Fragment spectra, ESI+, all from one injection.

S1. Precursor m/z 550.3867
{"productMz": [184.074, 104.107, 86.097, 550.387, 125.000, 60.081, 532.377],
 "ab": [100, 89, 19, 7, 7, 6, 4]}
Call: Lipid: LPC 20:1 (C28H56NO7P, [M+H]+). Retention time: 7.0 min.
Fragment ions: 60.081 C3H10N+ | 86.097 C5H12N+ | 104.107 C5H14NO+ | 125.000 C2H6O4P+ | 184.074 C5H15NO4P+ | 532.377 C28H55NO6P+ (H2O lost) | 550.387 C28H57NO7P+ precursor

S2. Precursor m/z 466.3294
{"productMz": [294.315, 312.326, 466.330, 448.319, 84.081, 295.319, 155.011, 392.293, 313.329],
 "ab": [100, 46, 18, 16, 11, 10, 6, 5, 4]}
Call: Likely formula C23H48NO6P ([M+H]+, ion C23H49NO6P+). (p = 0.96). Retention time: 7.0 min.
Fragment ions: 84.081 C5H10N+ | 155.011 C3H8O5P+ | 294.315 C20H40N+ | 312.326 C20H42NO+ | 392.293 C20H43NO4P+ (C3H6O2 lost) | 448.319 C23H47NO5P+ (H2O lost) | 466.330 C23H49NO6P+ precursor

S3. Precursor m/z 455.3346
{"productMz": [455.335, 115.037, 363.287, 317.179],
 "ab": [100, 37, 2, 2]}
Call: The ion is C24H48NaO6+. (p = 0.97). Retention time: 7.0 min.
Fragment ions: 115.037 C3H8NaO3+ | 363.287 C21H40NaO3+ (C3H8O3 lost) | 455.335 C24H48NaO6+ precursor

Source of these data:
Source: Mus musculus
MS platform: Q Exactive
Preparation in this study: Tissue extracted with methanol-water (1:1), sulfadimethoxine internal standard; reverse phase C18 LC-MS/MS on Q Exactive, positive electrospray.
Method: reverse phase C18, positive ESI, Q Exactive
Extract: methanol-water (1:1)
Data set: ABX 3D Mouse Plates 1-16
